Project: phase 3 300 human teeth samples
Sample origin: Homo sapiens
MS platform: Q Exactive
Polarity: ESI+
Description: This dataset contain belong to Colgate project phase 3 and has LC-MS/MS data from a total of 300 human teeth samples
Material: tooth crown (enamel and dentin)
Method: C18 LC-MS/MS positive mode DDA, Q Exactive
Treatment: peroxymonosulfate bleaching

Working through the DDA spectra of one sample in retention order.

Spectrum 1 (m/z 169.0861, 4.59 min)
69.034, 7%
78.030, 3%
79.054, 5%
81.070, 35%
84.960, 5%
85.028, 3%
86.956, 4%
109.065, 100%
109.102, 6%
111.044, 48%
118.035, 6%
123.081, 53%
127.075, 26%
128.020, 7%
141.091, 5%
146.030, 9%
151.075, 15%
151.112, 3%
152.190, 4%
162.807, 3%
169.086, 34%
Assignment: Composition C9H13O3+; not identified further. Confidence 1.00.
Assigned peaks: 169.086 C9H13O3+ (precursor) | 151.075 C9H11O2+ loss of H2O | 141.091 C8H13O2+ loss of CO | 127.075 C7H11O2+ loss of C2H2O | 111.044 C6H7O2+ loss of C3H6O | 109.065 C7H9O+ loss of C2H4O2 | 81.070 C6H9+ loss of C3H4O3 | 79.054 C6H7+ loss of C3H6O3 | 69.034 C4H5O+

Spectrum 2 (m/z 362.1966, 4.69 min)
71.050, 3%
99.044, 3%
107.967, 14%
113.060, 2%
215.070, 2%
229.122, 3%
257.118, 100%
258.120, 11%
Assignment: Ion C20H28NO5+, likely [M+NH4]+ of C20H24O5; structure open. Confidence 0.94.
Structure candidates for C20H24O5 [M+NH4]+, most likely first: CC(C)=CCC(OC(=O)C(C)C)c1coc(-c2cc(O)ccc2O)c1 (10%) | not listed (90%)
Assigned peaks: 257.118 C16H17O3+

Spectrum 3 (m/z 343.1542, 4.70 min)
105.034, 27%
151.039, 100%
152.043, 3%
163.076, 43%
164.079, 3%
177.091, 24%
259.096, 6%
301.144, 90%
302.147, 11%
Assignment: Composition C20H23O5+; not identified further. Class: Benzene and substituted derivatives. Confidence 1.00.
Assigned peaks: 301.144 C18H21O4+ loss of C2H2O | 177.091 C11H13O2+ | 163.076 C10H11O2+ | 151.039 C8H7O3+ | 105.034 C7H5O+

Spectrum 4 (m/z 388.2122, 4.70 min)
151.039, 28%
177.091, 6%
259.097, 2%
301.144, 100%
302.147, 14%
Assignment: Ion formula probably C22H30NO5+. Confidence 0.80.
Assigned peaks: 301.144 C18H21O4+ loss of C4H9NO | 177.091 C11H13O2+ | 151.039 C8H7O3+

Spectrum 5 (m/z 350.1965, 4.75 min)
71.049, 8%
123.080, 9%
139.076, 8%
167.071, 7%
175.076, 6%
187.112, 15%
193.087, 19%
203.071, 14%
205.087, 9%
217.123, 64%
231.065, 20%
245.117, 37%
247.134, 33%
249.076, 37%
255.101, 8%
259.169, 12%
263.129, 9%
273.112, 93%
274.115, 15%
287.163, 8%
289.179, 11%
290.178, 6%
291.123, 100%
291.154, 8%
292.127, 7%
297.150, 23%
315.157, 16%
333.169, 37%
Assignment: Ion C19H28NO5+, likely [M+NH4]+ of C19H24O5; structure open. Confidence 0.99.
Assigned peaks: 333.169 C19H25O5+ loss of NH3 | 297.150 C19H21O3+ loss of 2 H2O + NH3 | 291.123 C16H19O5+ loss of C3H9N | 273.112 C16H17O4+ loss of C3H11NO | 263.129 C15H19O4+ loss of C4H9NO | 259.169 C17H23O2+ loss of C2H5NO3 | 255.101 C16H15O3+ loss of C3H13NO2 | 249.076 C13H13O5+ | 247.134 C15H19O3+ | 245.117 C15H17O3+ | 217.123 C14H17O2+ | 205.087 C12H13O3+ | 203.071 C12H11O3+ | 193.087 C11H13O3+ | 187.112 C13H15O+ | 175.076 C11H11O2+ | 167.071 C9H11O3+ | 139.076 C8H11O2+ | 71.049 C4H7O+

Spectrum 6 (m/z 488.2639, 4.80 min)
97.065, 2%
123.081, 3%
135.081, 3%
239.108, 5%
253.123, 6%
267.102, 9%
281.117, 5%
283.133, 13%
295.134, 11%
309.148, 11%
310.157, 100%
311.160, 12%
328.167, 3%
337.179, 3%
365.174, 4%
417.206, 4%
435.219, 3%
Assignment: Unknown.

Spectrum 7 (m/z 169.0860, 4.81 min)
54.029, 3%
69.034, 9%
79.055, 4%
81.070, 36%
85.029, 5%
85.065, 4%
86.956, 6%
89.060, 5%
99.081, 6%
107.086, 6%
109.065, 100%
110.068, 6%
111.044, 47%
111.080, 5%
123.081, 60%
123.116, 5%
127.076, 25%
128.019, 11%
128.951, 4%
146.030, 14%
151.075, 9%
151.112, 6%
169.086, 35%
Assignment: Ion C9H13O3+, likely [M+H]+ of C9H12O3; structure open. Confidence 0.82.
Structure candidates for C9H12O3 [M+H]+, most likely first: 3,5-dimethyl-5-(2-oxopropyl)furan-2-one, CC(=O)CC1(C)C=C(C)C(=O)O1 (10%) | 3-methyl-2-(3-oxobutyl)-2H-furan-5-one, CC(=O)CCC1OC(=O)C=C1C (8%) | CC(=O)CC1(C)OC(C)=CC1=O (in silico) (4%) | not listed (78%)
Assigned peaks: 169.086 C9H13O3+ (precursor) | 151.075 C9H11O2+ loss of H2O | 127.076 C7H11O2+ loss of C2H2O | 111.080 C7H11O+ loss of C2H2O2 | 111.044 C6H7O2+ loss of C3H6O | 109.065 C7H9O+ loss of C2H4O2 | 107.086 C8H11+ loss of CH2O3 | 99.081 C6H11O+ loss of C3H2O2 | 89.060 C4H9O2+ loss of C5H4O | 85.065 C5H9O+ loss of C4H4O2 | 85.029 C4H5O2+ loss of C5H8O | 81.070 C6H9+ loss of C3H4O3 | 69.034 C4H5O+

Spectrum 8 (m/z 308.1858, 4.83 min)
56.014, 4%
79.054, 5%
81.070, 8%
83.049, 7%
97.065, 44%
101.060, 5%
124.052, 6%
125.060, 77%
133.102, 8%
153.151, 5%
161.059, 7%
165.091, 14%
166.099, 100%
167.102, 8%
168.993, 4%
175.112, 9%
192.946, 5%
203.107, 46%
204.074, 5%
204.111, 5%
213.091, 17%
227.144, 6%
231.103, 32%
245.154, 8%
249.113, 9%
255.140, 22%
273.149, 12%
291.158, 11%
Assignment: Composition C17H26NO4+; not identified further. Confidence 1.00.
Assigned peaks: 273.149 C17H21O3+ loss of H2O + NH3 | 249.113 C14H17O4+ loss of C3H9N | 245.154 C16H21O2+ loss of CH5NO2 | 231.103 C14H15O3+ loss of C3H11NO | 227.144 C16H19O+ loss of CH7NO3 | 213.091 C14H13O2+ loss of C3H13NO2 | 203.107 C13H15O2+ | 175.112 C12H15O+ | 166.099 C10H14O2+• | 165.091 C10H13O2+ | 161.059 C10H9O2+ | 133.102 C10H13+ | 125.060 C7H9O2+ | 101.060 C5H9O2+ | 97.065 C6H9O+ | 83.049 C5H7O+ | 81.070 C6H9+ | 79.054 C6H7+

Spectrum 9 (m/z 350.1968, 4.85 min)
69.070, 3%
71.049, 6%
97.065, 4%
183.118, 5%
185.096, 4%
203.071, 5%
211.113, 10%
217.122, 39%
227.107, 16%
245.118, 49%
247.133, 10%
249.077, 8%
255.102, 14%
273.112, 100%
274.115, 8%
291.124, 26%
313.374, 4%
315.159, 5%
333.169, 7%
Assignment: Composition C19H28NO5+; not identified further. Confidence 0.97.
Assigned peaks: 333.169 C19H25O5+ loss of NH3 | 291.124 C16H19O5+ loss of C3H9N | 273.112 C16H17O4+ loss of C3H11NO | 255.102 C16H15O3+ loss of C3H13NO2 | 249.077 C13H13O5+ | 247.133 C15H19O3+ | 245.118 C15H17O3+ | 217.122 C14H17O2+ | 203.071 C12H11O3+ | 185.096 C13H13O+ | 71.049 C4H7O+

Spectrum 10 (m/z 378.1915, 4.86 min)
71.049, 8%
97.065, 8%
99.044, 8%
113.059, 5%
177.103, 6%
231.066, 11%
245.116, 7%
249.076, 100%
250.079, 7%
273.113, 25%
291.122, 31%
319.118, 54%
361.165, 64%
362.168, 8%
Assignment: Ion C20H28NO6+, likely [M+NH4]+ of C20H24O6; structure open. Confidence 0.98.
Assigned peaks: 361.165 C20H25O6+ loss of NH3 | 319.118 C17H19O6+ loss of C3H9N | 291.122 C16H19O5+ loss of C4H9NO | 273.113 C16H17O4+ | 249.076 C13H13O5+ | 231.066 C13H11O4+ | 113.059 C6H9O2+ | 99.044 C5H7O2+ | 97.065 C6H9O+ | 71.049 C4H7O+

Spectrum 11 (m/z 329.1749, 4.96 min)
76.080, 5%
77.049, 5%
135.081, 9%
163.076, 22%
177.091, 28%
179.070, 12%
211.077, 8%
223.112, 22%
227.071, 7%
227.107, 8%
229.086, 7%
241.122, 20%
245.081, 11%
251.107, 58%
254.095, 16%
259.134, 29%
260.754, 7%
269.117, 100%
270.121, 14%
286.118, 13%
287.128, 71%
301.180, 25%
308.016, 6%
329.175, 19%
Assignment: Ion C20H25O4+, likely [M+H]+ of C20H24O4; structure open. Confidence 0.95.
Assigned peaks: 329.175 C20H25O4+ (precursor) | 301.180 C19H25O3+ loss of CO | 287.128 C17H19O4+ loss of C3H6 | 269.117 C17H17O3+ loss of C3H8O | 259.134 C16H19O3+ loss of C4H6O | 254.095 C16H14O3+• | 251.107 C17H15O2+ loss of C3H10O2 | 245.081 C14H13O4+ loss of C6H12 | 229.086 C14H13O3+ | 227.107 C15H15O2+ | 227.071 C14H11O3+ | 223.112 C16H15O+ | 179.070 C10H11O3+ | 177.091 C11H13O2+ | 163.076 C10H11O2+ | 135.081 C9H11O+

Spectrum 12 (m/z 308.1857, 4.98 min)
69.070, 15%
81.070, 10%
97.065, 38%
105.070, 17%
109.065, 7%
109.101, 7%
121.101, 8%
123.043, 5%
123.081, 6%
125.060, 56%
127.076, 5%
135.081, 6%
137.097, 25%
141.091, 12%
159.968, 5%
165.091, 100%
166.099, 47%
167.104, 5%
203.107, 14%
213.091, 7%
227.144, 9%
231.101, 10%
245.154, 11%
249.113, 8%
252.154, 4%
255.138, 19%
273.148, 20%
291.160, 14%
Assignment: Composition C17H26NO4+; not identified further. Confidence 1.00.
Assigned peaks: 291.160 C17H23O4+ loss of NH3 | 273.148 C17H21O3+ loss of H2O + NH3 | 255.138 C17H19O2+ loss of 2 H2O + NH3 | 249.113 C14H17O4+ loss of C3H9N | 245.154 C16H21O2+ loss of CH5NO2 | 231.101 C14H15O3+ loss of C3H11NO | 227.144 C16H19O+ loss of CH7NO3 | 213.091 C14H13O2+ loss of C3H13NO2 | 203.107 C13H15O2+ | 166.099 C10H14O2+• | 165.091 C10H13O2+ | 141.091 C8H13O2+ | 137.097 C9H13O+ | 135.081 C9H11O+ | 127.076 C7H11O2+ | 125.060 C7H9O2+ | 121.101 C9H13+ | 109.101 C8H13+ | 109.065 C7H9O+ | 105.070 C8H9+ | 97.065 C6H9O+ | 81.070 C6H9+ | 69.070 C5H9+
